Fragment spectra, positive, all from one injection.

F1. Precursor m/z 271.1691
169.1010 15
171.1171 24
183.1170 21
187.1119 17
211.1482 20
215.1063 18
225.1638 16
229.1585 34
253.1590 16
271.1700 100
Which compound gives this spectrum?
The ion is C18H23O2+. Retention time: 9.4 min.
Fragment ions: 169.1010 = C13H13+; 171.1171 = C13H15+; 183.1170 = C14H15+; 187.1119 = C13H15O+; 211.1482 = C16H19+; 215.1063 = C14H15O2+; 225.1638 = C17H21+; 229.1585 = C16H21O+; 253.1590 = C18H21O+; 271.1700 = C18H23O2+ precursor

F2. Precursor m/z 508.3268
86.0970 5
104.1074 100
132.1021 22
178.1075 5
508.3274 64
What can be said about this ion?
The ion is C28H46NO7+. Retention time: 9.4 min.
Fragment ions: 86.0970 = C5H12N+; 104.1074 = C5H14NO+; 132.1021 = C6H14NO2+; 178.1075 = C7H16NO4+; 508.3274 = C28H46NO7+ precursor

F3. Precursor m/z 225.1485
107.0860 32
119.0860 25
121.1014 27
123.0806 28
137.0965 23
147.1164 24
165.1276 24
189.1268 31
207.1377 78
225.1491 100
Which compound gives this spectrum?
Ion C13H21O3+, likely [M+H]+ of C13H20O3; structure open. Retention time: 9.5 min.
Fragment ions: 107.0860 = C8H11+; 119.0860 = C9H11+; 121.1014 = C9H13+; 123.0806 = C8H11O+; 137.0965 = C9H13O+; 147.1164 = C11H15+; 165.1276 = C11H17O+; 207.1377 = C13H19O2+; 225.1491 = C13H21O3+ precursor

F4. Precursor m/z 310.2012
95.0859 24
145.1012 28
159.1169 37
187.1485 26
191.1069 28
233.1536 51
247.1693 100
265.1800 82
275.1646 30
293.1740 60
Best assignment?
The ion is C17H28NO4+. Retention time: 9.5 min.
Fragment ions: 95.0859 = C7H11+; 159.1169 = C12H15+; 187.1485 = C14H19+; 191.1069 = C12H15O2+; 233.1536 = C15H21O2+; 247.1693 = C16H23O2+; 265.1800 = C16H25O3+; 275.1646 = C17H23O3+

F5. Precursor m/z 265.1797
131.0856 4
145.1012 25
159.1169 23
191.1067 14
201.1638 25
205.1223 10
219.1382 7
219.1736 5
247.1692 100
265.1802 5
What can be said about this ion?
The ion is C16H25O3+. Retention time: 9.5 min.
Fragment ions: 131.0856 = C10H11+; 159.1169 = C12H15+; 191.1067 = C12H15O2+; 201.1638 = C15H21+; 205.1223 = C13H17O2+; 219.1382 = C14H19O2+; 247.1692 = C16H23O2+; 265.1802 = C16H25O3+ precursor

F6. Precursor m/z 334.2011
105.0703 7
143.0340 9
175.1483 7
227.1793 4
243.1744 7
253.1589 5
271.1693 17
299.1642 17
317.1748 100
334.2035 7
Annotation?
Ion C19H28NO4+, likely [M+NH4]+ of C19H24O4; structure open. Retention time: 9.5 min.
Fragment ions: 105.0703 = C8H9+; 143.0340 = C6H7O4+; 175.1483 = C13H19+; 227.1793 = C17H23+; 243.1744 = C17H23O+; 253.1589 = C18H21O+; 271.1693 = C18H23O2+; 299.1642 = C19H23O3+; 317.1748 = C19H25O4+; 334.2035 = C19H28NO4+ precursor

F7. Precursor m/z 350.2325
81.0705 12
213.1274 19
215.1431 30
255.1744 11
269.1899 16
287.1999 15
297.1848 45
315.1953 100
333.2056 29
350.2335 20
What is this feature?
Ion C20H32NO4+, likely [M+NH4]+ of C20H28O4; structure open. Retention time: 9.5 min.
Fragment ions: 81.0705 = C6H9+; 215.1431 = C15H19O+; 255.1744 = C18H23O+; 269.1899 = C19H25O+; 297.1848 = C20H25O2+; 315.1953 = C20H27O3+; 350.2335 = C20H32NO4+ precursor

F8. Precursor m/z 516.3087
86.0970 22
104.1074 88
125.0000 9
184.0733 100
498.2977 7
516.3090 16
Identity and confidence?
[M+H]+ of LPC 18:4, C26H46NO7P (rule-based lipid annotation). Retention time: 9.5 min.
Fragment ions: 86.0970 = C5H12N+; 104.1074 = C5H14NO+; 125.0000 = C2H6O4P+; 184.0733 = C5H15NO4P+; 498.2977 = C26H45NO6P+; 516.3090 = C26H47NO7P+ precursor

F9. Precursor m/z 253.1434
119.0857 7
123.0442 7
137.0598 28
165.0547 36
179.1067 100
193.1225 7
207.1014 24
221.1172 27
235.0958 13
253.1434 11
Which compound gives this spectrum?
Ion C14H21O4+, likely [M+H]+ of C14H20O4; structure open. Retention time: 9.5 min.
Fragment ions: 119.0857 = C9H11+; 123.0442 = C7H7O2+; 137.0598 = C8H9O2+; 165.0547 = C9H9O3+; 179.1067 = C11H15O2+; 193.1225 = C12H17O2+; 207.1014 = C12H15O3+; 221.1172 = C13H17O3+; 253.1434 = C14H21O4+ precursor

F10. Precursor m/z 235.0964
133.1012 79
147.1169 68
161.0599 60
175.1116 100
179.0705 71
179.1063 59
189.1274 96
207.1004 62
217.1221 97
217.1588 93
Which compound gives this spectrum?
The ion is C13H15O4+. Retention time: 9.5 min.
Fragment ions: 133.1012 = C10H13+; 147.1169 = C11H15+; 161.0599 = C10H9O2+; 179.0705 = C10H11O3+; 179.1063 = C11H15O2+

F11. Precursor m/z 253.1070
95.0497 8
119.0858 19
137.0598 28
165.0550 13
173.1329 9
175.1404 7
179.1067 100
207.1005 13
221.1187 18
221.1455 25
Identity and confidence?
Ion C13H17O5+, likely [M+H]+ of C13H16O5; structure open. Retention time: 9.6 min.
Fragment ions: 95.0497 = C6H7O+; 119.0858 = C9H11+; 137.0598 = C8H9O2+; 165.0550 = C9H9O3+; 179.1067 = C11H15O2+

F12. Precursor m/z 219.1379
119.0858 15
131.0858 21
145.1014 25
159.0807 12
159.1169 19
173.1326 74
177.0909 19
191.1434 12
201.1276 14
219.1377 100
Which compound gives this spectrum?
The ion is C14H19O2+. Retention time: 9.6 min.
Fragment ions: 119.0858 = C9H11+; 131.0858 = C10H11+; 159.0807 = C11H11O+; 159.1169 = C12H15+; 173.1326 = C13H17+; 177.0909 = C11H13O2+; 191.1434 = C13H19O+; 201.1276 = C14H17O+; 219.1377 = C14H19O2+ precursor

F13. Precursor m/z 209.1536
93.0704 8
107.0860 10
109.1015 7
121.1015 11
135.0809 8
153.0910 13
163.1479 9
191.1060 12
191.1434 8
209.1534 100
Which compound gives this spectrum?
The ion is C13H21O2+. Retention time: 9.6 min.
Fragment ions: 93.0704 = C7H9+; 107.0860 = C8H11+; 109.1015 = C8H13+; 121.1015 = C9H13+; 135.0809 = C9H11O+; 153.0910 = C9H13O2+; 163.1479 = C12H19+; 191.1434 = C13H19O+; 209.1534 = C13H21O2+ precursor

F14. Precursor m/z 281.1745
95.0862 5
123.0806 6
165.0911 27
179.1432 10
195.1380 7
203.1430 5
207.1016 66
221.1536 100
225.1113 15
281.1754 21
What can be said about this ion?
Ion C16H25O4+, likely [M+H]+ of C16H24O4; structure open. Retention time: 9.6 min.
Fragment ions: 95.0862 = C7H11+; 123.0806 = C8H11O+; 165.0911 = C10H13O2+; 179.1432 = C12H19O+; 195.1380 = C12H19O2+; 203.1430 = C14H19O+; 207.1016 = C12H15O3+; 221.1536 = C14H21O2+; 281.1754 = C16H25O4+ precursor

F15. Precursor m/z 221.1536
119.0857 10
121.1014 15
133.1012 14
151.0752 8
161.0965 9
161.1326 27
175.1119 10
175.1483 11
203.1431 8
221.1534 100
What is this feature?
The ion is C14H21O2+. May be an in-source fragment of F14. Retention time: 9.6 min.
Fragment ions: 119.0857 = C9H11+; 121.1014 = C9H13+; 133.1012 = C10H13+; 151.0752 = C9H11O2+; 161.0965 = C11H13O+; 161.1326 = C12H17+; 175.1119 = C12H15O+; 175.1483 = C13H19+; 203.1431 = C14H19O+; 221.1534 = C14H21O2+ precursor

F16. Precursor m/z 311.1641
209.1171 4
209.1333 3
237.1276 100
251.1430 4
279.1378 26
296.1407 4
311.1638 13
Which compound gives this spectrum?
The ion is C20H23O3+. Retention time: 9.6 min.
Fragment ions: 237.1276 = C17H17O+; 251.1430 = C18H19O+; 279.1378 = C19H19O2+; 311.1638 = C20H23O3+ precursor

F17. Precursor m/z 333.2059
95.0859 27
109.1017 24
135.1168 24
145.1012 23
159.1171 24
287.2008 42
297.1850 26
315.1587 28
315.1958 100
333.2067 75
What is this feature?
Ion C20H29O4+, likely [M+H]+ of C20H28O4; structure open. Retention time: 9.6 min.
Fragment ions: 95.0859 = C7H11+; 109.1017 = C8H13+; 135.1168 = C10H15+; 159.1171 = C12H15+; 287.2008 = C19H27O2+; 297.1850 = C20H25O2+; 315.1958 = C20H27O3+; 333.2067 = C20H29O4+ precursor

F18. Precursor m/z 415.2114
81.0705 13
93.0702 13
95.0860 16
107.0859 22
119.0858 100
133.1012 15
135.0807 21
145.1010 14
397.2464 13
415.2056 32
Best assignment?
The ion is C24H31O6+. Retention time: 9.7 min.
Fragment ions: 81.0705 = C6H9+; 93.0702 = C7H9+; 95.0860 = C7H11+; 107.0859 = C8H11+; 119.0858 = C9H11+; 133.1012 = C10H13+; 135.0807 = C9H11O+

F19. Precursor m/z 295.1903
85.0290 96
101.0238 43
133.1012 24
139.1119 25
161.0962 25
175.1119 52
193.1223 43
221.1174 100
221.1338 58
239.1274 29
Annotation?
Ion C17H27O4+, likely [M+H]+ of C17H26O4; structure open. Retention time: 9.7 min.
Fragment ions: 85.0290 = C4H5O2+; 101.0238 = C4H5O3+; 133.1012 = C10H13+; 139.1119 = C9H15O+; 161.0962 = C11H13O+; 175.1119 = C12H15O+; 193.1223 = C12H17O2+; 221.1174 = C13H17O3+

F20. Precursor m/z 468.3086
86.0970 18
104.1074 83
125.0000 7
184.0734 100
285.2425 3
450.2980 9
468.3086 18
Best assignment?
Level 3: LPC 14:0 | C22H46NO7P | [M+H]+. Retention time: 9.7 min.
Fragment ions: 86.0970 = C5H12N+; 104.1074 = C5H14NO+; 125.0000 = C2H6O4P+; 184.0734 = C5H15NO4P+; 450.2980 = C22H45NO6P+; 468.3086 = C22H47NO7P+ precursor

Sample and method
Source given for the study: environmental samples
MS platform: Q Exactive
Preparation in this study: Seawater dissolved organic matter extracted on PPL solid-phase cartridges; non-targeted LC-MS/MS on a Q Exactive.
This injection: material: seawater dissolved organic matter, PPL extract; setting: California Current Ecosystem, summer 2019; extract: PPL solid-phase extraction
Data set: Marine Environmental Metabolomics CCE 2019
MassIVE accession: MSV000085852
